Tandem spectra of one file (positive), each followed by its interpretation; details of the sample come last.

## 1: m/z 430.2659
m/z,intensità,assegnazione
200.104,999,C8H14N3O3+
183.077,586,C8H11N2O3+
89.072,363,C3H9N2O+
166.050,332,C8H8NO3+
86.097,289,C5H12N+
183.112,268,C9H15N2O2+
72.080,229,C4H10N+
116.072,217,C5H10NO2+
229.122,181,C15H17O2+
70.066,181,C4H8N+
299.172,180,C13H23N4O4+
201.120,173,
201.108,172,
172.109,159,
215.140,152,C10H19N2O3+
136.077,151,C8H10NO+
243.134,145,C11H19N2O4+
120.083,143,
197.132,131,C15H17+
231.174,121,C14H21N3+•
268.125,117,C7H18N5O6+
200.141,116,
237.124,115,C12H17N2O3+
184.085,102,C8H12N2O3+•
132.104,101,
238.126,97,
110.071,97,C5H8N3+
143.118,97,C7H15N2O+
155.084,93,
101.072,89,
129.100,86,
102.057,86,
230.117,86,
171.114,81,C8H15N2O2+
187.109,81,
159.091,80,C10H11N2+
Result: Ion C19H36N5O6+, likely [M+H]+ of C19H35N5O6; structure open. RT 173 s.
Ranked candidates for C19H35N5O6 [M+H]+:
CC(C)CC(NC(=O)C(NC(=O)C(CCC(N)=O)NC(=O)C(C)N)C(C)C)C(=O)O (in silico): 0.07
CCC(C)C(NC(=O)C(NC(=O)C(CCC(N)=O)NC(=O)C(C)N)C(C)C)C(=O)O (in silico): 0.05
other: 0.88

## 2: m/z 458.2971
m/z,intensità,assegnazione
228.134,999,C10H18N3O3+
117.102,528,C5H13N2O+
211.109,491,C10H15N2O3+
72.081,405,C4H10N+
194.082,294,C10H12NO3+
86.096,285,C5H12N+
197.129,280,C10H17N2O2+
196.146,210,
214.154,207,
341.218,205,C16H29N4O4+
216.096,188,
231.170,180,C11H23N2O3+
118.087,153,C5H12NO2+
229.134,150,C14H17N2O+
183.113,145,C9H15N2O2+
145.061,136,C5H9N2O3+
443.202,136,
152.070,118,C8H10NO2+
224.138,111,
101.070,107,C4H9N2O+
200.140,101,C9H18N3O2+
70.065,96,C4H8N+
217.119,95,C9H17N2O4+
215.141,94,
201.124,88,C9H17N2O3+
242.150,80,C11H20N3O3+
129.066,75,C5H9N2O2+
185.166,71,C10H21N2O+
84.045,61,C4H6NO+
212.111,59,
243.133,59,
157.135,50,
171.151,49,
136.075,47,
141.065,45,C6H9N2O2+
247.113,43,C18H15O+
Result: Ion C21H40N5O6+, likely [M+H]+ of C21H39N5O6; structure open. RT 197 s.
Ranked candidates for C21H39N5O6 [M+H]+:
CC(C)CC(NC(=O)C(CCC(N)=O)NC(=O)C(N)C(C)C)C(=O)NC(C(=O)O)C(C)C (in silico): 0.11
CCC(C)C(NC(=O)C(CCC(N)=O)NC(=O)C(N)C(C)C)C(=O)NC(C(=O)O)C(C)C (in silico): 0.03
other: 0.86

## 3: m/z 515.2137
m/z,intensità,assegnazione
235.109,999,C12H15N2O3+
120.081,823,C8H10N+
166.086,458,C9H12NO2+
253.119,438,C12H17N2O4+
263.103,266,C13H15N2O4+
236.111,158,
408.987,122,
207.112,116,C11H15N2O2+
121.085,87,
167.089,86,
217.098,78,C12H13N2O2+
129.102,69,C6H13N2O+
345.028,67,
363.039,67,
254.119,63,
326.994,63,
201.123,56,C9H17N2O3+
227.176,55,C12H23N2O2+
372.974,55,
162.092,55,C10H12NO+
218.083,54,
185.165,51,C10H21N2O+
86.096,51,
427.000,50,
329.034,43,
332.124,43,C16H18N3O5+
255.065,41,C15H11O4+
358.988,41,
110.069,41,
350.133,40,
310.990,39,
130.064,38,
199.176,38,
391.986,37,
148.063,36,
390.979,35,
Result: Ion C25H31N4O8+, likely [M+H]+ of C25H30N4O8; structure open. RT 219 s.
Ranked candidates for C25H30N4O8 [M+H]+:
NC(CC(=O)O)C(=O)NC(Cc1ccccc1)C(=O)NC(CO)C(=O)NC(Cc1ccccc1)C(=O)O (in silico): 0.17
NC(Cc1ccccc1)C(=O)NC(CC(=O)O)C(=O)NC(CO)C(=O)NC(Cc1ccccc1)C(=O)O (in silico): 0.05
other: 0.78

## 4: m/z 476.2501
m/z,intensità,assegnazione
173.129,999,C8H17N2O2+
188.072,571,C11H10NO2+
205.097,484,C11H13N2O2+
201.125,399,
276.135,295,C14H18N3O3+
174.132,185,
86.097,172,C5H12N+
70.066,155,C4H8N+
110.072,149,C5H8N3+
129.103,132,C6H13N2O+
136.080,128,
187.143,123,
187.107,113,
189.073,110,
159.095,109,
187.088,105,
120.081,95,C8H10N+
128.107,93,C7H14NO+
215.140,88,C10H19N2O3+
272.160,85,C12H22N3O4+
230.119,80,C14H16NO2+
201.101,78,
202.123,74,C13H16NO+
213.105,69,
143.117,68,
277.129,67,C13H17N4O3+
116.072,65,
155.119,63,
72.081,59,C4H10N+
143.084,59,
140.074,57,
229.117,57,
160.094,52,
147.074,52,
150.060,52,
198.128,49,C14H16N+
Result: Ion C23H34N5O6+, likely [M+H]+ of C23H33N5O6; structure open. RT 201 s.
Ranked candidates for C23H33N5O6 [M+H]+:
CC(C)CC(NC(=O)C(N)CO)C(=O)NC(C)C(=O)NC(Cc1c[nH]c2ccccc12)C(=O)O (in silico): 0.08
CCC(C)C(NC(=O)C(N)CO)C(=O)NC(C)C(=O)NC(Cc1c[nH]c2ccccc12)C(=O)O (in silico): 0.03
other: 0.89

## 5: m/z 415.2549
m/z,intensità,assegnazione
116.071,999,C5H10NO2+
201.124,684,C9H17N2O3+
183.113,680,C9H15N2O2+
86.097,574,C5H12N+
173.128,467,
72.081,400,C4H10N+
282.180,351,
215.140,299,C10H19N2O3+
159.111,253,
129.102,240,C6H13N2O+
84.080,145,C5H10N+
70.065,142,C4H8N+
244.165,118,C11H22N3O3+
187.110,117,C11H13N3+•
202.127,109,
110.071,104,C5H8N3+
136.076,104,C8H10NO+
155.119,86,C8H15N2O+
173.094,84,
143.118,81,C7H15N2O+
155.080,78,
157.135,78,
216.145,77,
160.117,76,
223.156,75,C11H19N4O+
178.134,73,C10H16N3+
333.195,69,
282.141,64,
130.089,63,
153.100,63,
111.076,61,
184.113,60,C13H14N+
114.092,57,C6H12NO+
185.125,56,
141.104,54,
285.088,54,
Result: Ion C19H35N4O6+, likely [M+H]+ of C19H34N4O6; structure open. RT 174 s.
Ranked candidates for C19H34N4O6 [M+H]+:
CC(C)CC(N)C(=O)NC(CO)C(=O)NC(C(=O)N1CCCC1C(=O)O)C(C)C (in silico): 0.09
CCC(C)C(N)C(=O)NC(CO)C(=O)NC(C(=O)N1CCCC1C(=O)O)C(C)C (in silico): 0.05
other: 0.86

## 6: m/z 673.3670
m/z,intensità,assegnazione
299.171,999,C13H23N4O4+
101.071,572,C4H9N2O+
485.254,500,
171.113,439,C8H15N2O2+
258.162,408,C17H22O2+•
143.118,337,C7H15N2O+
300.172,297,
584.316,269,
287.151,221,C15H19N4O2+
159.092,196,C10H11N2+
486.252,192,
271.177,189,C12H23N4O3+
86.098,166,
286.158,164,
457.255,160,C22H37N2O8+
298.115,157,C11H16N5O5+
556.324,125,C28H42N7O5+
270.123,115,C13H14N6O+•
315.142,111,C11H19N6O5+
269.141,101,C15H17N4O+
188.140,99,C8H18N3O2+
375.200,91,C14H27N6O6+
353.222,91,
397.192,89,
130.064,87,C9H8N+
454.209,85,C23H28N5O5+
414.212,83,C20H32NO8+
585.323,82,
172.114,75,
358.173,72,C14H24N5O6+
230.114,70,C9H16N3O4+
241.134,70,C15H17N2O+
357.191,70,C18H29O7+
369.190,70,
440.231,68,
229.154,65,C11H21N2O3+
Result: Ion C32H49N8O8+, likely [M+H]+ of C32H48N8O8; structure open. RT 225 s.
Ranked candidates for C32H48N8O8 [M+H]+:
CC(C)CC(NC(=O)CN)C(=O)NC(CCC(N)=O)C(=O)NC(Cc1c[nH]c2ccccc12)C(=O)NC(C(=O)NC(C)C(=O)O)C(C)C (in silico): 0.10
other: 0.90

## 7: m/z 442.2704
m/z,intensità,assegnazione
206.118,999,C12H16NO2+
442.269,248,C25H36N3O4+ precursor
277.190,174,
207.122,155,
205.134,152,C12H17N2O+
107.048,123,C7H7O+
294.218,97,C16H28N3O2+
187.107,84,C8H15N2O3+
425.245,83,C25H33N2O4+ loss of NH3
276.208,82,C16H26N3O+
72.081,68,C4H10N+
86.097,64,C5H12N+
149.061,50,C9H9O2+
223.143,49,C12H19N2O2+
136.076,48,C8H10NO+
295.222,44,
220.132,44,
147.044,41,C9H7O2+
278.191,35,
Result: Ion C25H36N3O4+, likely [M+H]+ of C25H35N3O4; structure open. RT 197 s.
Ranked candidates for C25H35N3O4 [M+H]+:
NCCCCN(CCCNC(=O)CCc1ccc(O)cc1)C(=O)CCc1ccc(O)cc1 (in silico): 0.11
O=C(CCc1ccc(O)cc1)NCCCCNCCCNC(=O)CCc1ccc(O)cc1 (in silico): 0.05
other: 0.84

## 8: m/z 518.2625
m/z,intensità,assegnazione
274.119,999,C14H16N3O3+
302.113,523,C15H16N3O4+
130.066,300,C9H8N+
143.046,255,C5H7N2O3+
187.086,251,C11H11N2O+
284.104,227,C15H14N3O3+
275.122,167,
86.097,164,C5H12N+
132.082,164,C9H10N+
159.090,141,
303.118,141,
120.080,138,
169.075,133,C11H9N2+
173.130,129,
239.082,113,C14H11N2O2+
177.055,112,C10H9O3+
235.112,110,C17H15O+
256.111,96,
171.114,92,C8H15N2O2+
70.066,91,
197.127,90,
188.070,87,C11H10NO2+
217.155,82,C10H21N2O3+
438.177,81,C22H24N5O5+ loss of C3H12O2
285.106,70,
145.030,68,
118.086,68,C5H12NO2+
202.126,64,
516.333,62,
147.113,61,C6H15N2O2+
302.072,60,
340.127,60,
101.069,59,
290.140,59,
244.094,57,C9H14N3O5+
72.082,56,C4H10N+
Result: Ion C25H36N5O7+, likely [M+H]+ of C25H35N5O7; structure open. RT 222 s.
Ranked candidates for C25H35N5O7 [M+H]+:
CC(C)C(NC(=O)C(NC(=O)C(Cc1c[nH]c2ccccc12)NC(=O)C(N)CC(=O)O)C(C)C)C(=O)O (in silico): 0.16
other: 0.84

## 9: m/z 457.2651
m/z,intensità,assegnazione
215.140,999,C10H19N2O3+
129.102,225,C6H13N2O+
70.065,199,C4H8N+
86.096,192,C5H12N+
216.145,157,
72.080,98,C4H10N+
120.082,95,C8H10N+
157.100,88,
187.107,87,C8H15N2O3+
173.093,85,
181.098,85,C9H13N2O2+
209.093,76,C10H13N2O3+
116.070,70,
243.138,64,C16H19O2+
136.075,63,
140.069,61,
201.124,61,C9H17N2O3+
126.055,59,C6H8NO2+
127.088,56,C6H11N2O+
86.057,54,
156.078,53,
169.135,52,
230.081,52,C13H12NO3+
110.071,50,C5H8N3+
155.120,50,
217.146,48,
214.120,47,
179.121,47,
87.103,44,
326.172,44,C15H24N3O5+
189.084,43,
337.159,43,
185.057,41,
155.084,41,
217.084,38,
143.117,38,
Result: Ion C21H37N4O7+, likely [M+H]+ of C21H36N4O7; structure open. RT 174 s.

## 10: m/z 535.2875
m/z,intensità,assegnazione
233.166,999,C14H21N2O+
120.081,682,C8H10N+
147.077,526,C5H11N2O3+
318.182,450,C17H24N3O3+
261.160,356,C15H21N2O2+
86.097,262,C5H12N+
129.066,216,C5H9N2O2+
234.169,188,
257.123,160,
377.144,158,
101.072,147,
171.112,125,
129.101,119,
389.223,112,
275.134,107,C10H19N4O5+
201.124,105,C9H17N2O3+
186.087,104,
173.092,100,C7H13N2O3+
187.145,97,C9H19N2O2+
173.127,78,
319.182,77,
242.152,73,
217.118,72,C9H17N2O4+
218.112,72,
187.091,62,
115.088,60,C5H11N2O+
262.164,59,
388.220,57,C16H30N5O6+
90.056,55,C3H8NO2+
535.282,55,C25H39N6O7+ precursor
116.071,55,C5H10NO2+
361.221,55,
156.076,54,
136.077,53,
166.085,52,
244.136,50,
Result: Ion C25H39N6O7+, likely [M+H]+ of C25H38N6O7; structure open. Class: Polypeptides. RT 182 s.

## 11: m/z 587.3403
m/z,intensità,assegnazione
228.134,999,C10H18N3O3+
357.178,880,C15H25N4O6+
86.097,503,C5H12N+
244.093,354,C9H14N3O5+
211.110,326,
183.113,275,C9H15N2O2+
358.176,233,
340.151,212,C15H22N3O6+
136.076,210,C8H10NO+
229.139,189,
118.087,160,C5H12NO2+
197.128,158,C10H17N2O2+
425.246,146,
243.135,142,C12H15N6+
215.139,139,C10H19N2O3+
453.233,139,
200.139,136,C9H18N3O2+
216.098,134,C8H14N3O4+
129.104,119,
329.183,107,C14H25N4O5+
470.261,102,C21H36N5O7+
231.170,101,C11H23N2O3+
141.106,101,
558.015,98,
173.089,92,
120.081,89,C8H10N+
312.158,84,
189.086,84,C7H13N2O4+
116.072,82,
201.122,79,
171.113,71,C8H15N2O2+
212.108,69,
226.079,69,
183.150,69,C10H19N2O+
407.227,68,C19H35O9+
155.083,68,
Result: Ion C26H47N6O9+, likely [M+H]+ of C26H46N6O9; structure open. RT 202 s.

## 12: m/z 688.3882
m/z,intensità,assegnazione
230.077,999,C8H12N3O5+
426.200,476,C20H30N2O8+•
343.164,468,C17H21N5O3+•
444.209,428,C18H30N5O8+
215.139,315,C10H19N2O3+
202.084,244,C8H8N7+
86.097,237,C5H12N+
539.286,225,
187.144,223,C9H19N2O2+
197.126,159,
312.158,146,
298.141,126,
557.293,125,C24H41N6O9+
409.174,117,C20H27NO8+•
231.079,108,
315.167,104,C13H23N4O5+
346.235,102,
427.185,101,C20H29NO9+•
344.162,96,C19H18N7+
330.165,79,C14H24N3O6+
184.073,77,
570.241,77,
181.051,74,
328.221,71,
392.143,69,
185.055,66,
213.052,63,
230.116,62,C10H12N7+
199.107,56,C9H15N2O3+
340.149,56,
120.084,54,
229.117,54,
401.219,54,
540.278,53,C23H38N7O8+
136.076,53,C8H10NO+
331.128,51,
Result: Ion C30H54N7O11+, likely [M+H]+ of C30H53N7O11; structure open. RT 231 s.

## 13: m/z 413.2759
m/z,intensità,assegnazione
229.155,999,C11H21N2O3+
157.133,378,C8H17N2O+
86.097,209,C5H12N+
70.066,206,C4H8N+
120.081,152,C8H10N+
185.128,111,C9H17N2O2+
159.092,84,C10H11N2+
230.159,81,
129.102,76,C6H13N2O+
231.172,76,
130.091,51,
186.131,40,
84.082,40,
183.151,40,
170.058,35,
130.066,33,
Result: Ion C20H37N4O5+, likely [M+H]+ of C20H36N4O5; structure open. RT 212 s.

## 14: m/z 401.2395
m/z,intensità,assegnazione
187.108,999,C8H15N2O3+
187.144,504,C9H19N2O2+
70.065,194,C4H8N+
86.097,173,C5H12N+
188.110,100,
188.145,90,
101.070,88,
116.070,84,C5H10NO2+
158.096,66,C11H12N+
156.071,65,
215.144,51,C15H19O+
84.045,47,C4H6NO+
129.104,47,
195.083,45,
130.086,43,C6H12NO2+
185.129,41,C9H17N2O2+
226.119,39,
353.164,37,
201.122,37,
142.122,36,
87.102,35,
184.077,35,
115.959,34,
141.101,34,
167.083,34,
72.080,33,
139.087,33,
193.087,33,
102.077,32,
173.132,32,
215.109,32,
253.095,32,
278.974,32,
380.213,32,
166.060,32,
331.218,32,
Result: Ion C18H33N4O6+, likely [M+H]+ of C18H32N4O6; structure open. RT 156 s.

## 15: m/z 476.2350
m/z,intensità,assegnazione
187.072,999,C7H11N2O4+
219.135,891,C9H19N2O4+
159.077,582,C6H11N2O3+
173.129,555,C8H17N2O2+
169.062,547,C7H9N2O3+
132.102,502,C6H14NO2+
212.103,339,C9H14N3O3+
240.098,282,C10H14N3O4+
141.065,238,C6H9N2O2+
86.096,230,C5H12N+
327.131,215,
131.081,211,C5H11N2O2+
201.122,188,
102.055,183,C4H8NO2+
258.111,178,
309.120,166,
299.134,160,C11H23O9+
216.100,135,
345.141,132,C13H21N4O7+
230.116,109,
113.071,107,C5H9N2O+
272.164,97,
84.046,94,
188.076,87,
259.112,86,
329.183,79,C14H25N4O5+
230.077,73,C8H12N3O5+
170.065,71,
220.138,66,
229.115,65,C5H17N4O6+
156.077,64,C6H10N3O2+
115.084,64,
198.087,62,C8H12N3O3+
155.118,62,C8H15N2O+
174.131,58,
395.214,58,C15H31N4O8+ loss of C4H3NO
Result: Ion C19H34N5O9+, likely [M+H]+ of C19H33N5O9; structure open. Class: Carboxylic acids and derivatives. RT 154 s.

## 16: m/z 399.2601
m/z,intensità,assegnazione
187.107,999,C8H15N2O3+
70.065,231,C4H8N+
129.103,185,C6H13N2O+
185.165,152,C10H21N2O+
86.099,97,
110.072,96,C5H8N3+
116.068,79,
72.082,66,
127.090,65,
136.074,59,
156.078,59,C6H10N3O2+
188.114,56,
130.101,55,
213.162,52,
159.093,51,
175.118,49,C6H15N4O2+
143.120,49,
229.153,45,
215.138,45,
141.101,44,
235.107,42,
213.123,40,
173.092,39,
238.077,38,
195.111,37,
115.961,36,
145.100,36,
217.126,35,
397.151,35,
Result: Ion C19H35N4O5+, likely [M+H]+ of C19H34N4O5; structure open. RT 162 s.
Ranked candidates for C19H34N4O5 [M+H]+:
CC(C)CC(N)C(=O)NC(C(=O)N1CCCC1C(=O)NC(C)C(=O)O)C(C)C (in silico): 0.06
CCC(C)C(N)C(=O)NC(C(=O)N1CCCC1C(=O)NC(C)C(=O)O)C(C)C (in silico): 0.04
CCC(C)C(NC(=O)C(N)C(C)C)C(=O)N1CCCC1C(=O)NC(C)C(=O)O (in silico): 0.04
other: 0.86

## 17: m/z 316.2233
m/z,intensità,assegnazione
86.096,999,C5H12N+
157.134,617,C8H17N2O+
149.061,353,
105.035,190,C7H5O+
120.081,115,C8H10N+
245.186,107,C12H25N2O3+ loss of C3H5NO
132.102,82,C6H14NO2+
87.100,72,
158.134,71,
138.055,51,C7H8NO2+
84.080,48,C5H10N+
185.127,47,
91.055,44,
Result: Ion C15H30N3O4+, likely [M+H]+ of C15H29N3O4; structure open. RT 199 s.
Ranked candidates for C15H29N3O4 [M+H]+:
Ala-Leu-Leu, CC(C)CC(NC(=O)C(CC(C)C)NC(=O)C(C)N)C(=O)O: 0.12
Ala-Leu-Ile, CCC(C)C(NC(=O)C(CC(C)C)NC(=O)C(C)N)C(=O)O: 0.05
Ala-Ile-Ile, CCC(C)C(NC(=O)C(NC(=O)C(C)N)C(C)CC)C(=O)O: 0.04
Ala-Ile-Leu, CCC(C)C(NC(=O)C(C)N)C(=O)NC(CC(C)C)C(=O)O: 0.04
other: 0.75

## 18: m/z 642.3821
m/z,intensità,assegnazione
325.190,999,
187.107,852,C8H15N2O3+
343.198,763,
242.149,761,C9H18N6O2+•
326.174,577,C16H20N7O+
214.156,540,C10H20N3O2+
197.129,486,C10H17N2O2+
225.125,395,C14H15N3+•
169.134,363,C9H17N2O+
438.270,292,C20H40NO9+
129.102,263,C6H13N2O+
173.094,251,
307.178,241,C17H25NO4+•
181.099,221,
308.162,200,C16H18N7+
420.262,197,C21H34N5O4+
215.140,188,C10H19N2O3+
70.067,187,
209.094,187,
120.080,184,C8H10N+
341.172,184,
456.281,183,C21H38N5O6+
86.097,179,C5H12N+
393.250,176,C20H33N4O4+
230.116,174,C10H12N7+
196.145,173,C10H18N3O+
224.138,172,C9H16N6O+•
136.077,160,C8H10NO+
306.150,157,C20H20NO2+
155.084,145,
116.073,138,
263.136,138,C9H19N4O5+
624.372,137,C29H50N7O8+ loss of H2O
331.189,135,C18H25N3O3+•
212.103,134,C9H14N3O3+
344.196,130,
Result: Ion C29H52N7O9+, likely [M+H]+ of C29H51N7O9; structure open. RT 210 s.

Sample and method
Organism: Acinonyx jubatus
Mass spectrometer: maXis
Method: C18 UHPLC, maXis Q-TOF, positive mode
Extract: 50% methanol
Material: feces
Treatment: diet transition phase 2
Dataset: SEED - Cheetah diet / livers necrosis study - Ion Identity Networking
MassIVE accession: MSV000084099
